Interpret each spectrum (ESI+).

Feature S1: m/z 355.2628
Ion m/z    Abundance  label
95.0858    33         C7H11+
105.0685   45
131.0865   34         C10H11+
133.1017   34         C10H13+
145.1023   96         C11H13+
147.1182   67         C11H15+
149.1321   51         C11H17+
159.1170   170        C12H15+
161.1309   66
173.1308   32
199.1482   72         C15H19+
211.1446   38
213.1623   60         C16H21+
227.1807   44         C17H23+
255.2076   42
319.2443   40         C24H31+
337.2529   81         C24H33O+
355.2630   999        precursor
Annotation?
Composition C24H35O2+; not identified further. Class: Steroids and steroid derivatives. Retention 4.9 min.

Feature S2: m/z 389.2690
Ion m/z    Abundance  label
119.0854   38         C9H11+
131.0848   41         C10H11+
133.1022   45         C10H13+
145.1005   58         C11H13+
147.1175   39         C11H15+
159.1168   39         C12H15+
185.1334   29         C14H17+
197.1347   34
325.2495   29
335.2373   92         C24H31O+
336.2433   28
343.2646   53         C23H35O2+
353.2476   171        C24H33O2+
354.2505   51
371.2570   253        C24H35O3+
372.2600   50
373.2714   31
389.2677   999        precursor
Which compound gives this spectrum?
Composition C24H37O4+; not identified further. Class: Steroids and steroid derivatives. Retention 5.2 min.

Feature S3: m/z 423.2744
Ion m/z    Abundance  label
130.0645   66
145.1019   49         C11H13+
147.1163   44         C11H15+
159.1174   40         C12H15+
161.1310   31
195.1379   46         C12H19O2+
199.1465   28
235.1720   30
305.2291   26
323.2358   53         C23H31O+
341.2464   129        C23H33O2+
351.2353   76
359.2567   65         C23H35O3+
369.2415   43         C24H33O3+
387.2548   93         C24H35O4+
405.2637   893        C24H37O5+
406.2678   195
423.2741   999        precursor
Annotation?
Ion C24H39O6+, likely [M+H]+ of C24H38O6; structure open. Retention 5.2 min.

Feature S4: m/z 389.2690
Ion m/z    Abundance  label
131.0845   41         C10H11+
133.0992   50
145.1019   36         C11H13+
147.1149   38
157.1010   58         C12H13+
159.1186   37
171.1171   45         C13H15+
173.1308   38
211.1501   37
213.1683   35
335.2404   97
343.2640   64         C23H35O2+
353.2470   298        C24H33O2+
354.2493   51
355.2590   39
371.2564   211        C24H35O3+
372.2605   67
389.2672   999        precursor
What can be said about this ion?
Composition C24H37O4+; not identified further. Class: Steroids and steroid derivatives. Retention 5.2 min.
Possible structures (probability): 0.10 3,12-Diketocholanic acid, CC(CCC(=O)O)C1CCC2C3CCC4CC(=O)CCC4(C)C3CC(=O)C12C as [M+H]+ | 0.05 CC(CCC(=O)O)C1CCC2C3C(O)C(O)C4CC(O)CCC4(C)C3CC(O)C12C as [M+H-2H2O]+ | 0.85 none of these

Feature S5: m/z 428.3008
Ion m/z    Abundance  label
85.0286    80         C4H5O2+
121.0993   33
133.1001   23         C10H13+
135.1149   26
145.1017   21         C11H13+
147.1185   18
159.1172   30         C12H15+
213.1640   40         C16H21+
231.1763   20         C16H23O+
249.1846   72         C16H25O2+
333.2013   27
351.2186   23         C20H31O5+
355.2625   107
373.2725   73
391.2819   62
392.2856   20
426.3185   25
428.3004   999        precursor
Which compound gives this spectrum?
[M+H]+ of CAR 16:2;O2, C23H41NO6 (rule-based lipid annotation). Retention 5.0 min.

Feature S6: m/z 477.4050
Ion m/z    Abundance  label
121.1022   37         C9H13+
149.1323   31         C11H17+
173.1333   31         C13H17+
177.1637   326        C13H21+
178.1668   38
187.1472   30         C14H19+
189.1650   53         C14H21+
203.1789   29         C15H23+
439.3175   55
441.3849   275        C29H49N2O+
442.3880   106
457.3326   118
458.3335   45
459.3945   280        C29H51N2O2+
460.3952   66
475.3345   41
475.3879   29
477.4055   999        precursor
What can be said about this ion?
Ion C29H53N2O3+, likely [M+H]+ of C29H52N2O3; structure open. Retention 4.9 min.

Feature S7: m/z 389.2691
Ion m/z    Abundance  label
95.0849    86         C7H11+
133.1047   89
143.0845   120        C11H11+
145.1019   170        C11H13+
147.1124   92
159.1167   124        C12H15+
245.1565   112
331.2630   117        C22H35O2+
335.2321   135
343.2612   112        C23H35O2+
353.2483   571        C24H33O2+
354.2471   127
355.2635   156
371.2606   946        C24H35O3+
372.2638   176
373.2739   187
374.2806   99
389.2701   999        precursor
What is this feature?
Composition C24H37O4+; not identified further. Class: Steroids and steroid derivatives. Retention 5.2 min.

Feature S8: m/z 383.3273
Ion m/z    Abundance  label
133.1011   17
136.1160   14
161.1338   16
173.1316   16
177.1294   18
232.1198   133
233.1255   18
302.2866   23
330.2823   17
331.2794   16
348.2904   375        C22H38NO2+
349.2876   39
365.2591   30
365.3159   999        C22H41N2O2+
366.3221   173
369.2478   15
381.3076   16
383.3282   318        precursor
Best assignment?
Ion C22H43N2O3+, likely [M+H]+ of C22H42N2O3; structure open. Retention 4.9 min.

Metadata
Sample origin: Mus musculus
MS platform: maXis
Preparation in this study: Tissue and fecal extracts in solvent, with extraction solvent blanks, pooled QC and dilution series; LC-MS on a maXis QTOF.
Sample: material: cecum; treatment: Streptococcus with PIC
Project: CalTech murine model autism study
Repository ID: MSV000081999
